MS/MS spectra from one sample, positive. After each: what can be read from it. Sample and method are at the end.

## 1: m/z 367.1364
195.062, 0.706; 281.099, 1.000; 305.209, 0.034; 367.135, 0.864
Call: Ion formula C16H24NaO8+; adduct and structure open. It comes off at 196 s.
Peak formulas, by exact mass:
  195.062 C8H12NaO4+ (C8H12O4 lost)
  281.099 C12H18NaO6+ (C4H6O2 lost)
  367.135 C16H24NaO8+ (precursor)

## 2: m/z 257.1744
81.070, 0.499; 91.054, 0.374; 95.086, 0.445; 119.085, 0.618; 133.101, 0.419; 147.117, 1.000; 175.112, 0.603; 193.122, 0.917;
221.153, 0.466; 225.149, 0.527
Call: C14H25O4+; most likely C14H24O4 as [M+H]+. No structure assigned. It comes off at 196 s.
Candidates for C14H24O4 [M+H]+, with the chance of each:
  dimethyl dodec-3-enedioate, COC(=O)CC=CCCCCCCCC(=O)OC (0.16)
  other (0.84)
Peak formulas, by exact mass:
  81.070 C6H9+ (C8H16O4 lost)
  91.054 C7H7+ (C7H18O4 lost)
  95.086 C7H11+ (C7H14O4 lost)
  119.085 C9H11+ (C5H14O4 lost)
  133.101 C10H13+ (C4H12O4 lost)
  147.117 C11H15+ (C3H10O4 lost)
  175.112 C12H15O+ (C2H10O3 lost)
  193.122 C12H17O2+ (C2H8O2 lost)
  221.153 C14H21O2+ (2 H2O lost)
  225.149 C13H21O3+ (CH4O lost)

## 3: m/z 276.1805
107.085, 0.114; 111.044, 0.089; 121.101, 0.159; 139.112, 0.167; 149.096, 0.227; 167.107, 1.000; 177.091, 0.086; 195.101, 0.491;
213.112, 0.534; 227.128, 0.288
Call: C13H26NO5+; most likely C13H22O5 as [M+NH4]+. No structure assigned. It comes off at 197 s.
Candidates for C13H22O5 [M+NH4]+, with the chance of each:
  dimethyl 4-oxoundecanedioate, COC(=O)CCCCCCC(=O)CCC(=O)OC (0.43)
  dimethyl 6-oxoundecanedioate, COC(=O)CCCCC(=O)CCCCC(=O)OC (0.09)
  dimethyl 5-oxoundecanedioate, COC(=O)CCCCCC(=O)CCCC(=O)OC (0.06)
  dimethyl 2-(4-oxobutyl)heptanedioate, COC(=O)CCCCC(CCCC=O)C(=O)OC (0.06)
  other (0.36)
Peak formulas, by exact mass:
  107.085 C8H11+ (C5H15NO5 lost)
  111.044 C6H7O2+ (C7H19NO3 lost)
  121.101 C9H13+ (C4H13NO5 lost)
  139.112 C9H15O+ (C4H11NO4 lost)
  149.096 C10H13O+ (C3H13NO4 lost)
  167.107 C10H15O2+ (C3H11NO3 lost)
  177.091 C11H13O2+ (C2H13NO3 lost)
  195.101 C11H15O3+ (C2H11NO2 lost)
  213.112 C11H17O4+ (C2H9NO lost)
  227.128 C12H19O4+ (CH7NO lost)

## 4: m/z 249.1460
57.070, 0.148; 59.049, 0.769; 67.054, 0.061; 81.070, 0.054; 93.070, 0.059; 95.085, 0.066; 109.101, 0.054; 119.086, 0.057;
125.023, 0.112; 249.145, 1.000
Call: Ion formula C13H22NaO3+; adduct and structure open. This ion alone may not settle the call. It comes off at 198 s.
Peak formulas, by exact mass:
  57.070 C4H9+ (C9H13NaO3 lost)
  59.049 C3H7O+ (C10H15NaO2 lost)
  67.054 C5H7+ (C8H15NaO3 lost)
  81.070 C6H9+ (C7H13NaO3 lost)
  93.070 C7H9+ (C6H13NaO3 lost)
  95.085 C7H11+ (C6H11NaO3 lost)
  109.101 C8H13+ (C5H9NaO3 lost)
  119.086 C9H11+ (C4H11NaO3 lost)
  249.145 C13H22NaO3+ (precursor)

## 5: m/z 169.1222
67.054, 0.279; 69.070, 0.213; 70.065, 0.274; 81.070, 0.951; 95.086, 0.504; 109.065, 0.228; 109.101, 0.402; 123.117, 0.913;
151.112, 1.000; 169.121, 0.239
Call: Precursor ion composition C10H17O2+; no structure assigned. It comes off at 199 s.
Peak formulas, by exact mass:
  67.054 C5H7+ (C5H10O2 lost)
  69.070 C5H9+ (C5H8O2 lost)
  81.070 C6H9+ (C4H8O2 lost)
  95.086 C7H11+ (C3H6O2 lost)
  109.065 C7H9O+ (C3H8O lost)
  109.101 C8H13+ (C2H4O2 lost)
  123.117 C9H15+ (CH2O2 lost)
  151.112 C10H15O+ (H2O lost)
  169.121 C10H17O2+ (precursor)

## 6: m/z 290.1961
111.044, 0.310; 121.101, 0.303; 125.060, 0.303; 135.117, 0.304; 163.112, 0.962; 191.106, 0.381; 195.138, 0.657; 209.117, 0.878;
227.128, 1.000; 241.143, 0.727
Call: C14H28NO5+; most likely C14H24O5 as [M+NH4]+. No structure assigned. It comes off at 200 s.
Peak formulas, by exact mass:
  111.044 C6H7O2+ (C8H21NO3 lost)
  121.101 C9H13+ (C5H15NO5 lost)
  125.060 C7H9O2+ (C7H19NO3 lost)
  135.117 C10H15+ (C4H13NO5 lost)
  163.112 C11H15O+ (C3H13NO4 lost)
  191.106 C12H15O2+ (C2H13NO3 lost)
  195.138 C12H19O2+ (C2H9NO3 lost)
  209.117 C12H17O3+ (C2H11NO2 lost)
  227.128 C12H19O4+ (C2H9NO lost)
  241.143 C13H21O4+ (CH7NO lost)

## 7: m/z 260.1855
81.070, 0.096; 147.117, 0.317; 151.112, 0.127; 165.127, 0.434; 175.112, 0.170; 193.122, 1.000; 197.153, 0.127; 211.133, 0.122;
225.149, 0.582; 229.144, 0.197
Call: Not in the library, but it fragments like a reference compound (NC(CCCCCC(=O)O)CCCCC(=O)O) offset by +14.0157 = +CH2. That gives C13H25NO4 ([M+H]+). The scaffold is a hypothesis. It comes off at 200 s.
Peak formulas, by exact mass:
  81.070 C6H9+ (C7H17NO4 lost)
  147.117 C11H15+ (C2H11NO4 lost)
  151.112 C10H15O+ (C3H11NO3 lost)
  165.127 C11H17O+ (C2H9NO3 lost)
  175.112 C12H15O+ (CH11NO3 lost)
  193.122 C12H17O2+ (CH9NO2 lost)
  211.133 C12H19O3+ (CH7NO lost)
  225.149 C13H21O3+ (H2O + NH3 lost)
  229.144 C12H21O4+ (CH5N lost)

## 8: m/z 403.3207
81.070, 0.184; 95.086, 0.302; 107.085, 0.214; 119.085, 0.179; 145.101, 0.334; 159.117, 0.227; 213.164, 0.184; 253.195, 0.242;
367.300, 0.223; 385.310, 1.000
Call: Ion formula C26H43O3+; adduct and structure open. It comes off at 201 s.
Peak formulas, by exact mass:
  81.070 C6H9+
  95.086 C7H11+
  107.085 C8H11+
  119.085 C9H11+
  145.101 C11H13+
  159.117 C12H15+
  213.164 C16H21+ (C10H22O3 lost)
  367.300 C26H39O+ (2 H2O lost)
  385.310 C26H41O2+ (H2O lost)

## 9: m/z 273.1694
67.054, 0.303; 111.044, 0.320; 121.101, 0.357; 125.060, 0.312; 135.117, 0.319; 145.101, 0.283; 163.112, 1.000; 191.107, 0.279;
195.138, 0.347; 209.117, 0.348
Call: C14H25O5+; most likely C14H24O5 as [M+H]+. No structure assigned. It comes off at 202 s.
Peak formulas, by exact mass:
  67.054 C5H7+
  111.044 C6H7O2+ (C8H18O3 lost)
  121.101 C9H13+ (C5H12O5 lost)
  125.060 C7H9O2+ (C7H16O3 lost)
  135.117 C10H15+ (C4H10O5 lost)
  145.101 C11H13+ (C3H12O5 lost)
  163.112 C11H15O+ (C3H10O4 lost)
  191.107 C12H15O2+ (C2H10O3 lost)
  195.138 C12H19O2+ (C2H6O3 lost)
  209.117 C12H17O3+ (C2H8O2 lost)

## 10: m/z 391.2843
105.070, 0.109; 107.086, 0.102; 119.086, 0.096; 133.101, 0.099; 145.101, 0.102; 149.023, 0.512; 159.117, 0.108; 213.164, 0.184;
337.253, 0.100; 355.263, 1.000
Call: Ion formula C24H39O4+; adduct and structure open. It comes off at 203 s.
Candidates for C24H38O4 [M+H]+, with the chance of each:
  CC(CCC(=O)O)C1CCC2C3CC(=O)C4CC(O)CCC4(C)C3CCC12C (0.11)
  3beta-Hydroxy-11-oxo-5beta-cholan-24-oic Acid, CC(CCC(=O)O)C1CCC2C3CCC4CC(O)CCC4(C)C3C(=O)CC12C (0.06)
  3beta,7beta-Dihydroxychol-5-en-24-oic Acid, CC(CCC(=O)O)C1CCC2C3C(O)C=C4CC(O)CCC4(C)C3CCC12C (0.06)
  3alpha,12beta-Dihydroxy-5beta-chol-9(11)-en-24-oic Acid, CC(CCC(=O)O)C1CCC2C3CCC4CC(O)CCC4(C)C3=CC(O)C12C (0.05)
  CC(CCC(=O)O)C1CCC2C3C4OC4C4CC(O)CCC4(C)C3CCC12C (0.03)
  other (0.69)
Peak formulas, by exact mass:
  105.070 C8H9+
  107.086 C8H11+
  119.086 C9H11+
  133.101 C10H13+
  145.101 C11H13+
  149.023 C8H5O3+
  159.117 C12H15+
  213.164 C16H21+ (C8H18O4 lost)
  337.253 C24H33O+ (3 H2O lost)
  355.263 C24H35O2+ (2 H2O lost)

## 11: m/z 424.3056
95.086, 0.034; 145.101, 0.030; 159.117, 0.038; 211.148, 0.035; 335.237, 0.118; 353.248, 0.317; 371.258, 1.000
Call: Ion formula C24H42NO5+; adduct and structure open. It comes off at 203 s.
Peak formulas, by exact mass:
  335.237 C24H31O+ (H11NO4 lost)
  353.248 C24H33O2+ (H9NO3 lost)
  371.258 C24H35O3+ (2 H2O + NH3 lost)

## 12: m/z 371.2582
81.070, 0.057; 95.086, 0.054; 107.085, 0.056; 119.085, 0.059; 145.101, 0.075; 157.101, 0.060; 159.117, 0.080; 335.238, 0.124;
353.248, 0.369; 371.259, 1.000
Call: Ion formula C24H35O3+; adduct and structure open. Class: Steroids and steroid derivatives. May be an in-source fragment. Possibly an in-source product of scan 11. It comes off at 203 s.
Peak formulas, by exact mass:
  81.070 C6H9+
  95.086 C7H11+
  107.085 C8H11+
  119.085 C9H11+
  145.101 C11H13+
  157.101 C12H13+
  159.117 C12H15+
  335.238 C24H31O+ (2 H2O lost)
  353.248 C24H33O2+ (H2O lost)
  371.259 C24H35O3+ (precursor)

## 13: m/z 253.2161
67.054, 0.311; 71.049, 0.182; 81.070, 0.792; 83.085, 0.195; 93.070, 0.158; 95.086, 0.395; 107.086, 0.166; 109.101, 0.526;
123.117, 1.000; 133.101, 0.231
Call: Ion formula C16H29O2+; adduct and structure open. It comes off at 205 s.
Peak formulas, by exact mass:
  67.054 C5H7+ (C11H22O2 lost)
  71.049 C4H7O+ (C12H22O lost)
  81.070 C6H9+ (C10H20O2 lost)
  83.085 C6H11+ (C10H18O2 lost)
  93.070 C7H9+ (C9H20O2 lost)
  95.086 C7H11+ (C9H18O2 lost)
  107.086 C8H11+ (C8H18O2 lost)
  109.101 C8H13+ (C8H16O2 lost)
  123.117 C9H15+ (C7H14O2 lost)
  133.101 C10H13+ (C6H16O2 lost)

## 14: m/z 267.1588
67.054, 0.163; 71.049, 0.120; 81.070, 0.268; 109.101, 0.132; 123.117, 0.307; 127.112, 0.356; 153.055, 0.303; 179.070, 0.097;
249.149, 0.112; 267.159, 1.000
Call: Ion formula C15H23O4+; adduct and structure open. It comes off at 206 s.
Peak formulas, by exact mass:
  67.054 C5H7+
  71.049 C4H7O+ (C11H16O3 lost)
  81.070 C6H9+ (C9H14O4 lost)
  109.101 C8H13+ (C7H10O4 lost)
  123.117 C9H15+ (C6H8O4 lost)
  127.112 C8H15O+ (C7H8O3 lost)
  153.055 C8H9O3+ (C7H14O lost)
  179.070 C10H11O3+ (C5H12O lost)
  249.149 C15H21O3+ (H2O lost)
  267.159 C15H23O4+ (precursor)

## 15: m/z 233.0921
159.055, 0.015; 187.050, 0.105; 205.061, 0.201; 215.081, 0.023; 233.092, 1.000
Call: [M+H]+ of C12H12N2O3: nalidixic acid, CCn1cc(C(=O)O)c(=O)c2ccc(C)nc21. It comes off at 206 s.
Candidates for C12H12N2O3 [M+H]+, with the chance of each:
  nalidixic acid, CCn1cc(C(=O)O)c(=O)c2ccc(C)nc21 (0.93)
  other (0.07)
Peak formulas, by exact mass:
  159.055 C9H7N2O+ (C3H6O2 lost)
  187.050 C10H7N2O2+ (C2H6O lost)
  205.061 C10H9N2O3+ (C2H4 lost)
  215.081 C12H11N2O2+ (H2O lost)
  233.092 C12H13N2O3+ (precursor)

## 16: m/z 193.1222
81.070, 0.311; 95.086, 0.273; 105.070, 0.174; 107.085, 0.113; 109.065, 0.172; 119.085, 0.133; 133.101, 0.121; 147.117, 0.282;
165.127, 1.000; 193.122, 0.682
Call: Ion formula C12H17O2+; adduct and structure open. It comes off at 206 s.
Peak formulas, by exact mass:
  81.070 C6H9+ (C6H8O2 lost)
  95.086 C7H11+ (C5H6O2 lost)
  105.070 C8H9+ (C4H8O2 lost)
  107.085 C8H11+ (C4H6O2 lost)
  109.065 C7H9O+ (C5H8O lost)
  119.085 C9H11+ (C3H6O2 lost)
  133.101 C10H13+ (C2H4O2 lost)
  147.117 C11H15+ (CH2O2 lost)
  165.127 C11H17O+ (CO lost)
  193.122 C12H17O2+ (precursor)

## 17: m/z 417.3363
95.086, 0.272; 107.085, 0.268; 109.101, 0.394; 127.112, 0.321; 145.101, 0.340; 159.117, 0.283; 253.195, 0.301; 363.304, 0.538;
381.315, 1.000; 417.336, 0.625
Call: Ion formula C27H45O3+; adduct and structure open. Class: Steroids and steroid derivatives. It comes off at 207 s.
Peak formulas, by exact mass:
  95.086 C7H11+
  107.085 C8H11+
  109.101 C8H13+
  127.112 C8H15O+
  145.101 C11H13+
  159.117 C12H15+
  363.304 C27H39+ (3 H2O lost)
  381.315 C27H41O+ (2 H2O lost)
  417.336 C27H45O3+ (precursor)

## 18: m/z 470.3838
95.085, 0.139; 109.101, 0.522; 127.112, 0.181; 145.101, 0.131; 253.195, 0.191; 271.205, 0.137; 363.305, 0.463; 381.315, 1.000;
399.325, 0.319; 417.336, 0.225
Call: C27H52NO5+; most likely C27H48O5 as [M+NH4]+. No structure assigned. It comes off at 208 s.
Candidates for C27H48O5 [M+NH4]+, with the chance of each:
  5beta-Bufol, CC(CCCC(C)(O)CO)C1CCC2C3C(O)CC4CC(O)CCC4(C)C3CC(O)C12C (0.14)
  5b-Cholestane-3a,7a,12a,24,25-pentol, CC(CCC(O)C(C)(C)O)C1CCC2C3C(O)CC4CC(O)CCC4(C)C3CC(O)C12C (0.08)
  5b-Cholestane-3a,7a,12a,23R,25-pentol, CC(CC(O)CC(C)(C)O)C1CCC2C3C(O)CC4CC(O)CCC4(C)C3CC(O)C12C (0.05)
  5beta-cholestane-3alpha,7alpha,12alpha,24,26-pentol, CC(CO)C(O)CCC(C)C1CCC2C3C(O)CC4CC(O)CCC4(C)C3CC(O)C12C (0.04)
  other (0.69)
Peak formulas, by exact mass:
  95.085 C7H11+
  109.101 C8H13+
  127.112 C8H15O+
  145.101 C11H13+
  253.195 C19H25+
  381.315 C27H41O+ (H11NO4 lost)
  399.325 C27H43O2+ (H9NO3 lost)
  417.336 C27H45O3+ (2 H2O + NH3 lost)

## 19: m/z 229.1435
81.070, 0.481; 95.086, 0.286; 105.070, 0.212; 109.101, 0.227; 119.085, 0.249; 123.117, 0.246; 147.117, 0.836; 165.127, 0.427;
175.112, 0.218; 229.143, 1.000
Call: FA 12:2;O2, C12H20O4, [M+H]+ (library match). The places of the oxygens and of any double bond are not determined. It comes off at 209 s.
Peak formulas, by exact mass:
  81.070 C6H9+ (C6H12O4 lost)
  95.086 C7H11+ (C5H10O4 lost)
  105.070 C8H9+ (C4H12O4 lost)
  109.101 C8H13+ (C4H8O4 lost)
  119.085 C9H11+ (C3H10O4 lost)
  123.117 C9H15+ (C3H6O4 lost)
  147.117 C11H15+ (CH6O4 lost)
  165.127 C11H17O+ (CH2O2 + H2O lost)
  175.112 C12H15O+ (3 H2O lost)
  229.143 C12H21O4+ (precursor)

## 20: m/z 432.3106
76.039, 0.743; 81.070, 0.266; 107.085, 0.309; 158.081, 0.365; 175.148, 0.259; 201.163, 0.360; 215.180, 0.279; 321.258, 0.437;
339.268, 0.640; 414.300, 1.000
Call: [M+H-H2O]+ of Glycoursodeoxycholic acid (C26H43NO5); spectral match. CC(CCC(=O)NCC(=O)O)C1CCC2C3C(O)CC4CC(O)CCC4(C)C3CCC12C Stereochemistry is not determined. It comes off at 210 s.
Peak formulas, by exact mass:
  76.039 C2H6NO2+
  81.070 C6H9+
  107.085 C8H11+
  158.081 C7H12NO3+
  175.148 C13H19+
  201.163 C15H21+
  215.180 C16H23+
  321.258 C24H33+ (C2H9NO4 lost)
  339.268 C24H35O+ (C2H7NO3 lost)
  414.300 C26H40NO3+ (H2O lost)

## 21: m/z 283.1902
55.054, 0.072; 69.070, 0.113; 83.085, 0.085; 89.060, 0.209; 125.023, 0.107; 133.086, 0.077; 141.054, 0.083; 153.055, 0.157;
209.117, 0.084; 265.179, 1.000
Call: C16H27O4+; most likely C16H26O4 as [M+H]+. No structure assigned. It comes off at 210 s.
Peak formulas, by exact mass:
  55.054 C4H7+
  69.070 C5H9+
  83.085 C6H11+
  125.023 C6H5O3+ (C10H22O lost)
  141.054 C7H9O3+ (C9H18O lost)
  153.055 C8H9O3+ (C8H18O lost)
  209.117 C12H17O3+ (C4H10O lost)
  265.179 C16H25O3+ (H2O lost)

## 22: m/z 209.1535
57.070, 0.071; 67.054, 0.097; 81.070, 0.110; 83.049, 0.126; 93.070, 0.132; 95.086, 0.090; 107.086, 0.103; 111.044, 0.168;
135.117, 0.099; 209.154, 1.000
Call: Ion formula C13H21O2+; adduct and structure open. It comes off at 211 s.
Peak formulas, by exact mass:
  57.070 C4H9+ (C9H12O2 lost)
  67.054 C5H7+ (C8H14O2 lost)
  81.070 C6H9+ (C7H12O2 lost)
  83.049 C5H7O+ (C8H14O lost)
  93.070 C7H9+ (C6H12O2 lost)
  95.086 C7H11+ (C6H10O2 lost)
  107.086 C8H11+ (C5H10O2 lost)
  111.044 C6H7O2+ (C7H14 lost)
  135.117 C10H15+ (C3H6O2 lost)
  209.154 C13H21O2+ (precursor)

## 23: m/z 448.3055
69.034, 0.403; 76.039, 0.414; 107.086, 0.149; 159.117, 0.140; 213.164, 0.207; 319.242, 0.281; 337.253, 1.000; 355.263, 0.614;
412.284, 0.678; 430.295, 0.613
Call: Ion formula C26H42NO5+; adduct and structure open. Class: Steroids and steroid derivatives. It comes off at 212 s.
Peak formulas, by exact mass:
  69.034 C4H5O+
  76.039 C2H6NO2+
  107.086 C8H11+
  159.117 C12H15+
  213.164 C16H21+
  319.242 C24H31+ (C2H11NO5 lost)
  337.253 C24H33O+ (C2H9NO4 lost)
  355.263 C24H35O2+ (C2H7NO3 lost)
  412.284 C26H38NO3+ (2 H2O lost)
  430.295 C26H40NO4+ (H2O lost)

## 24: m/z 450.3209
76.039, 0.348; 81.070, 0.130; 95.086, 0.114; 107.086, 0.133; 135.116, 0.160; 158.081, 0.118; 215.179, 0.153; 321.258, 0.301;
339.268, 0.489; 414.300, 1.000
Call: Glycoursodeoxycholic acid, CC(CCC(=O)NCC(=O)O)C1CCC2C3C(O)CC4CC(O)CCC4(C)C3CCC12C or a close isomer (C26H43NO5, [M+H]+). It comes off at 213 s.
Candidates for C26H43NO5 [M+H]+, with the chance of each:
  glycodeoxycholic acid, CC(CCC(=O)NCC(=O)O)C1CCC2C3CCC4CC(O)CCC4(C)C3CC(O)C12C (0.30)
  Glycoursodeoxycholic acid, CC(CCC(=O)NCC(=O)O)C1CCC2C3C(O)CC4CC(O)CCC4(C)C3CCC12C (0.11)
  other (0.59)
Peak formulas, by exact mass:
  76.039 C2H6NO2+
  81.070 C6H9+
  95.086 C7H11+
  107.086 C8H11+
  135.116 C10H15+
  158.081 C7H12NO3+
  215.179 C16H23+
  321.258 C24H33+ (C2H11NO5 lost)
  339.268 C24H35O+ (C2H9NO4 lost)
  414.300 C26H40NO3+ (2 H2O lost)

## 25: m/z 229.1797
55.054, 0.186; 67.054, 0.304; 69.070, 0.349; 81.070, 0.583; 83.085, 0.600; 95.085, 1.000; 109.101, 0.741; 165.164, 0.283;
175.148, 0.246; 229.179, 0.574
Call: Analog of FA 18:2;O; mass difference -68.0626, -C5H8. Likely C13H24O3, observed as [M+H]+. The formula is firmer than the structure. It comes off at 214 s.
Peak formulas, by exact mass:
  55.054 C4H7+ (C9H18O3 lost)
  67.054 C5H7+ (C8H18O3 lost)
  69.070 C5H9+ (C8H16O3 lost)
  81.070 C6H9+ (C7H16O3 lost)
  83.085 C6H11+ (C7H14O3 lost)
  95.085 C7H11+ (C6H14O3 lost)
  109.101 C8H13+ (C5H12O3 lost)
  175.148 C13H19+ (3 H2O lost)
  229.179 C13H25O3+ (precursor)

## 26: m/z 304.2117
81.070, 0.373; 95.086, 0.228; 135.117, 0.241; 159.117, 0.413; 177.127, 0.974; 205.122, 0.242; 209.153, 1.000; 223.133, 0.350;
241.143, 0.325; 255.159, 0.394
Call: C15H30NO5+; most likely C15H26O5 as [M+NH4]+. No structure assigned. It comes off at 214 s.
Peak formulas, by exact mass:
  81.070 C6H9+
  95.086 C7H11+
  135.117 C10H15+ (C5H15NO5 lost)
  159.117 C12H15+ (C3H15NO5 lost)
  177.127 C12H17O+ (C3H13NO4 lost)
  205.122 C13H17O2+ (C2H13NO3 lost)
  209.153 C13H21O2+ (C2H9NO3 lost)
  223.133 C13H19O3+ (C2H11NO2 lost)
  241.143 C13H21O4+ (C2H9NO lost)
  255.159 C14H23O4+ (CH7NO lost)

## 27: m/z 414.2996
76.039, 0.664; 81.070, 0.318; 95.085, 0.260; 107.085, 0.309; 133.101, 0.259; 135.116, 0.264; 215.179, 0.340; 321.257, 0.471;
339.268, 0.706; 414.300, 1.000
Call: Ion formula C26H40NO3+; adduct and structure open. Class: Steroids and steroid derivatives. Co-elutes with scan 24, which gives this ion as a fragment: possibly formed in the source. It comes off at 214 s.
Peak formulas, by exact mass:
  76.039 C2H6NO2+
  81.070 C6H9+
  95.085 C7H11+
  107.085 C8H11+
  133.101 C10H13+
  135.116 C10H15+
  215.179 C16H23+ (C10H17NO3 lost)
  321.257 C24H33+ (C2H7NO3 lost)
  339.268 C24H35O+ (C2H5NO2 lost)
  414.300 C26H40NO3+ (precursor)

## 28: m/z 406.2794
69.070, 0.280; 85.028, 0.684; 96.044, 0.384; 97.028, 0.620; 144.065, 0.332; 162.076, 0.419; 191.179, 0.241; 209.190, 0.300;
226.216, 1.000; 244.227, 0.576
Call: C20H40NO7+; most likely C20H39NO7 as [M+H]+. No structure assigned. It comes off at 214 s.
Candidates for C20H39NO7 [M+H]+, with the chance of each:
  CCCCCCCCCCCC(O)CC(=O)NC1OC(CO)C(O)C(O)C1O (in silico) (0.14)
  CCCCCCCCCCCC(O)CC(=O)NC(C=O)C(O)C(O)C(O)CO (0.06)
  CCCCCCCCCCCCC(O)C(=O)NC1OC(CO)C(O)C(O)C1O (in silico) (0.03)
  other (0.77)
Peak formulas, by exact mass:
  69.070 C5H9+
  85.028 C4H5O2+
  96.044 C5H6NO+
  97.028 C5H5O2+
  144.065 C6H10NO3+
  162.076 C6H12NO4+
  191.179 C14H23+
  209.190 C14H25O+ (C6H15NO6 lost)
  226.216 C14H28NO+ (C6H12O6 lost)
  244.227 C14H30NO2+ (C6H10O5 lost)

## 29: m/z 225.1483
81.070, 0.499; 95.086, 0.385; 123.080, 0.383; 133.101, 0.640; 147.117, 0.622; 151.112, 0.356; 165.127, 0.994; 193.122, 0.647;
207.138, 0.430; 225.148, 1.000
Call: Ion formula C13H21O3+; adduct and structure open. It comes off at 215 s.
Peak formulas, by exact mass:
  81.070 C6H9+ (C7H12O3 lost)
  95.086 C7H11+ (C6H10O3 lost)
  123.080 C8H11O+ (C5H10O2 lost)
  133.101 C10H13+ (C3H8O3 lost)
  147.117 C11H15+ (C2H6O3 lost)
  151.112 C10H15O+ (C3H6O2 lost)
  165.127 C11H17O+ (C2H4O2 lost)
  193.122 C12H17O2+ (CH4O lost)
  207.138 C13H19O2+ (H2O lost)
  225.148 C13H21O3+ (precursor)

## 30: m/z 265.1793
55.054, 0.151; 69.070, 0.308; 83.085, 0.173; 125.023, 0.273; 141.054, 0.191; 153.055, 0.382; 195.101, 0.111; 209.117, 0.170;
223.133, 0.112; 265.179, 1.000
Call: Tentative composition C16H25O3+. It comes off at 216 s.
Peak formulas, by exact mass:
  55.054 C4H7+
  69.070 C5H9+ (C11H16O3 lost)
  83.085 C6H11+ (C10H14O3 lost)
  125.023 C6H5O3+ (C10H20 lost)
  141.054 C7H9O3+ (C9H16 lost)
  153.055 C8H9O3+ (C8H16 lost)
  195.101 C11H15O3+ (C5H10 lost)
  209.117 C12H17O3+ (C4H8 lost)
  223.133 C13H19O3+ (C3H6 lost)
  265.179 C16H25O3+ (precursor)

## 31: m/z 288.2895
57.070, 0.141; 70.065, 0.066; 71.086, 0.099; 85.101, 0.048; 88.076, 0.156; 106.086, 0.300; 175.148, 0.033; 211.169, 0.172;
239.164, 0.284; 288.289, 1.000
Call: Ion formula C17H38NO2+; adduct and structure open. It comes off at 216 s.
Peak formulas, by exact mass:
  57.070 C4H9+
  71.086 C5H11+
  85.101 C6H13+
  288.289 C17H38NO2+ (precursor)

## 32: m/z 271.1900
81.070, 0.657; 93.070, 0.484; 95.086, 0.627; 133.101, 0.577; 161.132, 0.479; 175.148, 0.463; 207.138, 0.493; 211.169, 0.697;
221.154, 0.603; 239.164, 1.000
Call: C15H27O4+; most likely C15H26O4 as [M+H]+. No structure assigned. It comes off at 217 s.
Peak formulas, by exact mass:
  81.070 C6H9+ (C9H18O4 lost)
  93.070 C7H9+ (C8H18O4 lost)
  95.086 C7H11+ (C8H16O4 lost)
  133.101 C10H13+ (C5H14O4 lost)
  161.132 C12H17+ (C3H10O4 lost)
  175.148 C13H19+ (C2H8O4 lost)
  207.138 C13H19O2+ (C2H8O2 lost)
  211.169 C13H23O2+ (C2H4O2 lost)
  221.154 C14H21O2+ (CH6O2 lost)
  239.164 C14H23O3+ (CH4O lost)

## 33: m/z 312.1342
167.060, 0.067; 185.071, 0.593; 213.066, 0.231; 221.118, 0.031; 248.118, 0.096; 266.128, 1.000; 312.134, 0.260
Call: C17H18N3O3+; most likely C17H17N3O3 as [M+H]+. No structure assigned. It comes off at 218 s.
Candidates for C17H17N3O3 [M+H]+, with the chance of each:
  CC(C)C(NC(=O)c1cc2c(cn1)[nH]c1ccccc12)C(=O)O (0.31)
  CC(C)C(NC(=O)c1nccc2c1[nH]c1ccccc12)C(=O)O (in silico) (0.09)
  other (0.60)
Peak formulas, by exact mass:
  167.060 C11H7N2+ (C6H11NO3 lost)
  185.071 C11H9N2O+ (C6H9NO2 lost)
  213.066 C12H9N2O2+ (C5H9NO lost)
  248.118 C16H14N3+ (CH2O2 + H2O lost)
  266.128 C16H16N3O+ (CH2O2 lost)
  312.134 C17H18N3O3+ (precursor)

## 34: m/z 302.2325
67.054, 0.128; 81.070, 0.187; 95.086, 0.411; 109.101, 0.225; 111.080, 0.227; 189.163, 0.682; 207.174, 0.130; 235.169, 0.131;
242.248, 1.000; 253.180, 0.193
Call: Ion formula C16H32NO4+; adduct and structure open. It comes off at 218 s.
Peak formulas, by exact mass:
  67.054 C5H7+
  81.070 C6H9+
  95.086 C7H11+
  109.101 C8H13+ (C8H19NO4 lost)
  111.080 C7H11O+ (C9H21NO3 lost)
  189.163 C14H21+ (C2H11NO4 lost)
  207.174 C14H23O+ (C2H9NO3 lost)
  235.169 C15H23O2+ (CH9NO2 lost)
  253.180 C15H25O3+ (CH7NO lost)

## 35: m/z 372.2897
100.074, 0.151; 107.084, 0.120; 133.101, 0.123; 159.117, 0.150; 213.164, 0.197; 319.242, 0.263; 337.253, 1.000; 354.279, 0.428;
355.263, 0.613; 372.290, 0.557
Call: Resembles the [M+H-2H2O]+ spectrum of glycocholic acid (CC(CCC(=O)NCC(=O)O)C1CCC2C3C(O)CC4CC(O)CCC4(C)C3CC(O)C12C, m/z 430.2952); the precursor differs by -C2H2O2. Ion formula C24H38NO2+. The link is tentative. It comes off at 220 s.
Peak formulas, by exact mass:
  133.101 C10H13+
  159.117 C12H15+
  213.164 C16H21+ (C8H17NO2 lost)
  319.242 C24H31+ (2 H2O + NH3 lost)
  337.253 C24H33O+ (H2O + NH3 lost)
  354.279 C24H36NO+ (H2O lost)
  372.290 C24H38NO2+ (precursor)

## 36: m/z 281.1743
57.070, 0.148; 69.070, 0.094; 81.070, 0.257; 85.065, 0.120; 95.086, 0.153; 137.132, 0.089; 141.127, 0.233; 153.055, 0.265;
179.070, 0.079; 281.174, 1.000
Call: C16H25O4+; most likely C16H24O4 as [M+H]+. No structure assigned. It comes off at 221 s.
Candidates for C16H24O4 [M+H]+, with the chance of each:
  CCCCC(=O)CCCCCc1cc(OC)cc(=O)o1 (in silico) (0.14)
  COc1cc(=O)cc(C(C)=CC(C)CC(C)CCO)o1 (0.07)
  other (0.79)
Peak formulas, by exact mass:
  57.070 C4H9+
  69.070 C5H9+
  81.070 C6H9+
  85.065 C5H9O+ (C11H16O3 lost)
  95.086 C7H11+ (C9H14O4 lost)
  137.132 C10H17+ (C6H8O4 lost)
  141.127 C9H17O+ (C7H8O3 lost)
  153.055 C8H9O3+ (C8H16O lost)
  179.070 C10H11O3+ (C6H14O lost)
  281.174 C16H25O4+ (precursor)

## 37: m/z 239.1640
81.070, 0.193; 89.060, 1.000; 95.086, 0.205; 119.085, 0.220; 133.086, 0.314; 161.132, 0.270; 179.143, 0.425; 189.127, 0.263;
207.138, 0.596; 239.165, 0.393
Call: Ion formula C14H23O3+; adduct and structure open. It comes off at 221 s.
Peak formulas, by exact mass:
  81.070 C6H9+ (C8H14O3 lost)
  95.086 C7H11+ (C7H12O3 lost)
  119.085 C9H11+ (C5H12O3 lost)
  161.132 C12H17+ (C2H6O3 lost)
  179.143 C12H19O+ (C2H4O2 lost)
  189.127 C13H17O+ (CH6O2 lost)
  207.138 C13H19O2+ (CH4O lost)
  239.165 C14H23O3+ (precursor)

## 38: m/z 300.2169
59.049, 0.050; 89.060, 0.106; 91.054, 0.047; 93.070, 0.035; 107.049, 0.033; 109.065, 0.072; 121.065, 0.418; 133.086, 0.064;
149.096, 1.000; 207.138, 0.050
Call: C16H30NO4+; most likely C16H26O4 as [M+NH4]+. No structure assigned. It comes off at 222 s.
Peak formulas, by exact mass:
  59.049 C3H7O+
  91.054 C7H7+
  109.065 C7H9O+ (C9H21NO3 lost)
  121.065 C8H9O+ (C8H21NO3 lost)
  149.096 C10H13O+ (C6H17NO3 lost)
  207.138 C13H19O2+ (C3H11NO2 lost)

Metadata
Source given for the study: community of bacterial strains
MS platform: Q Exactive Plus
Preparation in this study: Strains grown in marine broth 14 days at 25 C, ethyl acetate extraction, C18 SPE cleanup, Hypersil GOLD C18 column, Q Exactive Plus, positive mode data-dependent MS/MS.
Study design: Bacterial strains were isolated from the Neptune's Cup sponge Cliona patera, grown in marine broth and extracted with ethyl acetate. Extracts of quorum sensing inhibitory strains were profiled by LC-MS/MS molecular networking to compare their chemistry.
Material: bacterial culture ethyl acetate extract
Setting: sponge inner cup
Medium: marine broth
Method: Q Exactive Plus, C18, positive mode
Extract: ethyl acetate
Study: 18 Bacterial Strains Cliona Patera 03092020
Keywords: bacteria, marine, cliona patera
